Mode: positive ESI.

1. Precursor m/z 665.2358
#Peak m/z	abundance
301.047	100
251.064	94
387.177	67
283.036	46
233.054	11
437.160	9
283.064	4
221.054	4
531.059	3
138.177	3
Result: No confident match or formula. It comes off at 339 s.

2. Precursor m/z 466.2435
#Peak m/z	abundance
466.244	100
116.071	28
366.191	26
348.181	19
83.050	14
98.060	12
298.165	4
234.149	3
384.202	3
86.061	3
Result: Ion formula C24H36NO8+; adduct and structure open. It comes off at 317 s.

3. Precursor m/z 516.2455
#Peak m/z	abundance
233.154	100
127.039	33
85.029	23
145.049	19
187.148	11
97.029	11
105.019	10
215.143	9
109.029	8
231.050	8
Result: Assigned ions: 233.154 C15H21O2+, 145.049 C6H9O4+, 127.039 C6H7O3+, 85.029 C4H5O2+. C24H38NO11+; most likely C24H34O11 as [M+NH4]+. No structure assigned. It comes off at 327 s.

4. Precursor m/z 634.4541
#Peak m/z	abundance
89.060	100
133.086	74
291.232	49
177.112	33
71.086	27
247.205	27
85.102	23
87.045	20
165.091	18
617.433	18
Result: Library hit: Nonoxynol-9; C33H60O10; [M+NH4]+; CCCCCCCCCc1ccc(OCCOCCOCCOCCOCCOCCOCCOCCOCCO)cc1. Class: Benzenoids / Phenol ethers. It comes off at 409 s.

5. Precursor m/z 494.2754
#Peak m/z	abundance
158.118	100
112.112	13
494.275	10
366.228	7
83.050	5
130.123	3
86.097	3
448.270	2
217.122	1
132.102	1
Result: Fragments: 366.228 C20H32NO5+, 158.118 C8H16NO2+, 112.112 C7H14N+, 83.050 C5H7O+. Level 4: C26H40NO8+. It comes off at 329 s.

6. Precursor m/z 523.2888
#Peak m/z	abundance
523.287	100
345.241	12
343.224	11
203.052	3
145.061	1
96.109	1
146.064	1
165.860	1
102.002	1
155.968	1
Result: Peaks explained: 345.241 C20H34NaO3+, 343.224 C20H32NaO3+, 203.052 C6H12NaO6+. C26H44NaO9+; most likely C26H44O9 as [M+Na]+. No structure assigned. It comes off at 320 s.

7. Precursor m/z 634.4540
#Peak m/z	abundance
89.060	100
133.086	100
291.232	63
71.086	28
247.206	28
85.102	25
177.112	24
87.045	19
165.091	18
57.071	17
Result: Fragment formulas: 291.232 C19H31O2+, 133.086 C6H13O3+, 89.060 C4H9O2+. [M+NH4]+, C33H60O10, CCCCCCCCCc1ccc(OCCOCCOCCOCCOCCOCCOCCOCCOCCO)cc1, Nonoxynol-9 [level 2]. It comes off at 412 s.

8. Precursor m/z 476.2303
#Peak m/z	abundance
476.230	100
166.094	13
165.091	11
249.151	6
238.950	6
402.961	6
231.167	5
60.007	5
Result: No confident match or formula. It comes off at 353 s.

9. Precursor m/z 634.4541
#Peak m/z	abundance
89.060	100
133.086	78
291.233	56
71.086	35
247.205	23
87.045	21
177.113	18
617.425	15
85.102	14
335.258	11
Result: Fragments: 133.086 C6H13O3+, 89.060 C4H9O2+. Putatively Nonoxynol-9 (C33H60O10, [M+NH4]+): CCCCCCCCCc1ccc(OCCOCCOCCOCCOCCOCCOCCOCCOCCO)cc1. (Benzenoids > Phenol ethers). It comes off at 411 s.

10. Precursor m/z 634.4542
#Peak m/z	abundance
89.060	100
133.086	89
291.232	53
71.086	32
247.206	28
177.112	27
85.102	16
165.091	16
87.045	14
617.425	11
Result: Assigned ions: 291.232 C19H31O2+, 247.206 C17H27O+, 177.112 C8H17O4+, 133.086 C6H13O3+, 89.060 C4H9O2+, 71.086 C5H11+. [M+NH4]+, C33H60O10, CCCCCCCCCc1ccc(OCCOCCOCCOCCOCCOCCOCCOCCOCCO)cc1, Nonoxynol-9 [level 2]. Belongs to Phenol ethers. It comes off at 415 s.

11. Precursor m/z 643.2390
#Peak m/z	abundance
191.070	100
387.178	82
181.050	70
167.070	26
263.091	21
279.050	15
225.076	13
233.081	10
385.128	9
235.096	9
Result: Fragment formulas: 263.091 C14H15O5+, 191.070 C11H11O3+, 181.050 C9H9O4+, 167.070 C9H11O3+. C33H39O13+; most likely C33H38O13 as [M+H]+. No structure assigned. Likely class: Furanoid lignans. It comes off at 316 s.
Candidates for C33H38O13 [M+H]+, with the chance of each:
- HDPP-syringaresinol, COc1cc(C(=O)C(CO)Oc2c(OC)cc(C3OCC4C(c5cc(OC)c(O)c(OC)c5)OCC34)cc2OC)cc(OC)c1O (in silico): 0.11
- other: 0.89

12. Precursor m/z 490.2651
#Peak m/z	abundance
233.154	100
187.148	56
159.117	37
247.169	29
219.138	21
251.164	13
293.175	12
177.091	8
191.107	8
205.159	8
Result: C23H40NO10+; most likely C23H36O10 as [M+NH4]+. No structure assigned. Likely class: Prenol lipids. It comes off at 316 s.

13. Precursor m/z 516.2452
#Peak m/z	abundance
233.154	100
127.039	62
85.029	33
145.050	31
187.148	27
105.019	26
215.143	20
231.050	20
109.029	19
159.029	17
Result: C24H38NO11+; most likely C24H34O11 as [M+NH4]+. No structure assigned. It comes off at 332 s.

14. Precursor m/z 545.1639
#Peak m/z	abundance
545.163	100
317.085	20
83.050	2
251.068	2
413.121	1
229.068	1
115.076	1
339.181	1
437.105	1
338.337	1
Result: Fragment formulas: 317.085 C11H18NaO9+, 251.068 C14H12NaO3+, 229.068 C8H14NaO6+, 83.050 C5H7O+. C25H30NaO12+; most likely C25H30O12 as [M+Na]+. No structure assigned. It comes off at 325 s.

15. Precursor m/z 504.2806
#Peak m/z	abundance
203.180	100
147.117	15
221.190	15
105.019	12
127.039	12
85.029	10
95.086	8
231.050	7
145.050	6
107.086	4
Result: Peaks explained: 221.190 C15H25O+, 203.180 C15H23+, 147.117 C11H15+. C24H42NO10+; most likely C24H38O10 as [M+NH4]+. No structure assigned. Likely class: Prenol lipids. It comes off at 335 s.

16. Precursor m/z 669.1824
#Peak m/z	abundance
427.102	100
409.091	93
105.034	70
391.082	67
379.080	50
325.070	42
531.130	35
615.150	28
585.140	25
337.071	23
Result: Fragment formulas: 531.130 C29H23O10+, 427.102 C22H19O9+, 409.091 C22H17O8+, 391.082 C22H15O7+, 379.080 C21H15O7+, 325.070 C18H13O6+. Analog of Isoschaftoside (O=c1cc(-c2ccc(O)cc2)oc2c(C3OC(CO)C(O)C(O)C3O)c(O)c(C3OCC(O)C(O)C3O)c(O)c12); mass difference +104.0262, +C7H4O. So [M+H]+ of C33H32O15. The link is tentative. It comes off at 330 s.

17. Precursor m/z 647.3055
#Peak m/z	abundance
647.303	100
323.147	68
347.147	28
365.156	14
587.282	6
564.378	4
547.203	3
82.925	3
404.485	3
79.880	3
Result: Main product ions: 347.147 C17H24NaO6+, 323.147 C15H24NaO6+. C32H48NaO12+; most likely C32H48O12 as [M+Na]+. No structure assigned. Likely class: Organooxygen compounds. It comes off at 366 s.

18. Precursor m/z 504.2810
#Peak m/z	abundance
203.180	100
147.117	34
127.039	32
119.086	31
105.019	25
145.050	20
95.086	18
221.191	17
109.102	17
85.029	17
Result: Main product ions: 203.180 C15H23+, 147.117 C11H15+. C24H42NO10+; most likely C24H38O10 as [M+NH4]+. No structure assigned. It comes off at 327 s.

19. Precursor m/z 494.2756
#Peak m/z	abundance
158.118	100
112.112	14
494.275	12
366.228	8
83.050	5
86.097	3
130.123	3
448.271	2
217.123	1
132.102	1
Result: Assigned ions: 366.228 C20H32NO5+, 158.118 C8H16NO2+, 112.112 C7H14N+, 83.050 C5H7O+. Level 4: C26H40NO8+. It comes off at 330 s.

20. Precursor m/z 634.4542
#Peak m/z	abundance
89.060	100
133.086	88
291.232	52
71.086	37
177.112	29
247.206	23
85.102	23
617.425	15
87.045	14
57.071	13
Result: Fragment formulas: 291.232 C19H31O2+, 133.086 C6H13O3+, 89.060 C4H9O2+. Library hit: Nonoxynol-9; C33H60O10; [M+NH4]+; C(COCCOCCOCCOCCOCCOCCOCCOCCO)Oc1ccc(CCCCCCCCC)cc1. It comes off at 413 s.

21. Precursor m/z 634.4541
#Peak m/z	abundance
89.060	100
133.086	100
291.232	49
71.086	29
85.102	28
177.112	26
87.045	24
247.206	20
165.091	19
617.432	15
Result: Fragments: 291.232 C19H31O2+, 177.112 C8H17O4+, 133.086 C6H13O3+, 89.060 C4H9O2+, 85.102 C6H13+, 71.086 C5H11+. Nonoxynol-9, C33H60O10, [M+NH4]+, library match (level 2). SMILES CCCCCCCCCc1ccc(OCCOCCOCCOCCOCCOCCOCCOCCOCCO)cc1. Belongs to Benzenoids / Phenol ethers. It comes off at 412 s.

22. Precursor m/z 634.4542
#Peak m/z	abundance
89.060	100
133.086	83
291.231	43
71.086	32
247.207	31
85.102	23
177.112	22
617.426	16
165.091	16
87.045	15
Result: Main product ions: 291.231 C19H31O2+, 247.207 C17H27O+, 133.086 C6H13O3+, 89.060 C4H9O2+, 85.102 C6H13+, 71.086 C5H11+. Putatively Nonoxynol-9 (C33H60O10, [M+NH4]+): CCCCCCCCCc1ccc(OCCOCCOCCOCCOCCOCCOCCOCCOCCO)cc1. It comes off at 410 s.

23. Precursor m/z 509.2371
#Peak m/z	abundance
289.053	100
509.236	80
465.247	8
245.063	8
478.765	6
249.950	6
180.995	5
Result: Main product ions: 465.247 C23H38NaO8+, 289.053 C9H14NaO9+. C24H38NaO10+; most likely C24H38O10 as [M+Na]+. No structure assigned. It comes off at 353 s.

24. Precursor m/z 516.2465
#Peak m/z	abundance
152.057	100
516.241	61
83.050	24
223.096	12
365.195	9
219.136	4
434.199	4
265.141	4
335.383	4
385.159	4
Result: No annotation. It comes off at 339 s.

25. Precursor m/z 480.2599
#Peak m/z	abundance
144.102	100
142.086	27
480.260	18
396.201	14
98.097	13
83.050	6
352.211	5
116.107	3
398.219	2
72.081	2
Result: Fragments: 396.201 C20H30NO7+, 352.211 C19H30NO5+, 144.102 C7H14NO2+, 142.086 C7H12NO2+, 98.097 C6H12N+, 83.050 C5H7O+. Tentative composition C25H38NO8+. Likely class: Carboxylic acids and derivatives. It comes off at 320 s.

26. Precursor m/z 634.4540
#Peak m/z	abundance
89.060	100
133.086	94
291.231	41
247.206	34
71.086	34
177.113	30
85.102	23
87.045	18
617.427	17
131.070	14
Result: Fragments: 291.231 C19H31O2+, 133.086 C6H13O3+, 89.060 C4H9O2+. Nonoxynol-9, C33H60O10, [M+NH4]+, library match (level 2). SMILES CCCCCCCCCc1ccc(OCCOCCOCCOCCOCCOCCOCCOCCOCCO)cc1. It comes off at 416 s.

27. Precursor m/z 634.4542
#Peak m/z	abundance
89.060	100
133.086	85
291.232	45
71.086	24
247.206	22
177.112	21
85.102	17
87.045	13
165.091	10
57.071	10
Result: Peaks explained: 133.086 C6H13O3+, 89.060 C4H9O2+. Putatively Nonoxynol-9 (C33H60O10, [M+NH4]+): c1(OCCOCCOCCOCCOCCOCCOCCOCCOCCO)ccc(CCCCCCCCC)cc1. It comes off at 411 s.

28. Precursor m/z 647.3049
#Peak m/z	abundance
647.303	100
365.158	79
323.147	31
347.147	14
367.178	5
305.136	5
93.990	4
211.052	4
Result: Peaks explained: 365.158 C17H26NaO7+, 323.147 C15H24NaO6+. C32H48NaO12+; most likely C32H48O12 as [M+Na]+. No structure assigned. It comes off at 364 s.

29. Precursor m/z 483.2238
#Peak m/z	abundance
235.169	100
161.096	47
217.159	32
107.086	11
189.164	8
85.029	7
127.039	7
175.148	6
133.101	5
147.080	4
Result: Ion formula C24H35O10+; adduct and structure open. Likely class: Prenol lipids. It comes off at 372 s.

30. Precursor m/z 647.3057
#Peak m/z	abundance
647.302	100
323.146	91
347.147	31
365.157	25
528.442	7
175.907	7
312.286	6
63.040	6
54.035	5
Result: Peaks explained: 365.157 C17H26NaO7+, 347.147 C17H24NaO6+, 323.146 C15H24NaO6+. C32H48NaO12+; most likely C32H48O12 as [M+Na]+. No structure assigned. Likely class: Organooxygen compounds. It comes off at 365 s.

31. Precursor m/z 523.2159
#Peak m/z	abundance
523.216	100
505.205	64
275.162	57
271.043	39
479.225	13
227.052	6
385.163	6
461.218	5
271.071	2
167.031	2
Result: Peaks explained: 505.205 C24H34NaO10+, 275.162 C15H24NaO3+, 271.043 C9H12NaO8+. C24H36NaO11+; most likely C24H36O11 as [M+Na]+. No structure assigned. Likely class: Prenol lipids. It comes off at 374 s.

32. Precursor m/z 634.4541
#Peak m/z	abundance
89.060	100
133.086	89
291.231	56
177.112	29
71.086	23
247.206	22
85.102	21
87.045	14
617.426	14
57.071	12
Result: Fragments: 133.086 C6H13O3+, 89.060 C4H9O2+. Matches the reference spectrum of Nonoxynol-9. Formula C33H60O10, ion [M+NH4]+, structure O(CCOCCOCCOCCOCCO)CCOCCOCCOCCOc1ccc(CCCCCCCCC)cc1. It comes off at 409 s.

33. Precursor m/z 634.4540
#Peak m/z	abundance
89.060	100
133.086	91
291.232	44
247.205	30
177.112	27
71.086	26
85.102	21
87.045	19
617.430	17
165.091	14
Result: Assigned ions: 291.232 C19H31O2+, 247.205 C17H27O+, 133.086 C6H13O3+, 89.060 C4H9O2+. [M+NH4]+ of Nonoxynol-9 (C33H60O10); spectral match. CCCCCCCCCc1ccc(OCCOCCOCCOCCOCCOCCOCCOCCOCCO)cc1. It comes off at 414 s.

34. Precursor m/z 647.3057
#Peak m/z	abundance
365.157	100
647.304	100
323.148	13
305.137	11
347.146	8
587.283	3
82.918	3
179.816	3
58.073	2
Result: Fragments: 365.157 C17H26NaO7+, 347.146 C17H24NaO6+, 305.137 C15H22NaO5+. C32H48NaO12+; most likely C32H48O12 as [M+Na]+. No structure assigned. It comes off at 362 s.

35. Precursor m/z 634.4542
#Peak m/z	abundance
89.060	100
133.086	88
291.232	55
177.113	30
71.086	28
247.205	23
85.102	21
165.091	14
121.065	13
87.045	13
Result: Fragments: 291.232 C19H31O2+, 133.086 C6H13O3+, 89.060 C4H9O2+. Neutral formula C33H60O10 ([M+NH4]+); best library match Nonoxynol-9, SMILES O(CCOCCOCCOCCOCCOCCO)CCOCCOCCOc1ccc(CCCCCCCCC)cc1. Belongs to Phenol ethers. It comes off at 417 s.

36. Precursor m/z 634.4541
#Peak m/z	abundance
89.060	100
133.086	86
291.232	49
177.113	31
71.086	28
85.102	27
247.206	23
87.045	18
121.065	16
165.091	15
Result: Main product ions: 291.232 C19H31O2+, 177.113 C8H17O4+, 133.086 C6H13O3+, 89.060 C4H9O2+. Level 2: Nonoxynol-9 | C33H60O10 | [M+NH4]+ | CCCCCCCCCc1ccc(OCCOCCOCCOCCOCCOCCOCCOCCOCCO)cc1. (Benzenoids > Phenol ethers). It comes off at 414 s.

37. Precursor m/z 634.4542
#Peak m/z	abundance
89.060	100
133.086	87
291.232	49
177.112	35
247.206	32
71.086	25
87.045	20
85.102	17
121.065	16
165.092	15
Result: Main product ions: 291.232 C19H31O2+, 177.112 C8H17O4+, 133.086 C6H13O3+, 89.060 C4H9O2+. [M+NH4]+ of Nonoxynol-9 (C33H60O10); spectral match. CCCCCCCCCc1ccc(OCCOCCOCCOCCOCCOCCOCCOCCOCCO)cc1. It comes off at 416 s.

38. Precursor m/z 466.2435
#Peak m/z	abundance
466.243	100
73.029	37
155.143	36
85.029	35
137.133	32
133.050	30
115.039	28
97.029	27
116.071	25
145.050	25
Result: Assigned ions: 155.143 C10H19O+, 137.133 C10H17+, 133.050 C5H9O4+, 115.039 C5H7O3+, 85.029 C4H5O2+, 73.029 C3H5O2+. Tentative composition C24H36NO8+. It comes off at 320 s.

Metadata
Sample origin: Ratibida pinnata
Mass spectrometer: Orbitrap Fusion
Study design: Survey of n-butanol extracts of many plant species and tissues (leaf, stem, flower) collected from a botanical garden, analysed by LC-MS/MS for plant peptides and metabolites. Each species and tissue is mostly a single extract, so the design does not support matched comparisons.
Setting: botanical garden, adult live plants
Material: flower
Title: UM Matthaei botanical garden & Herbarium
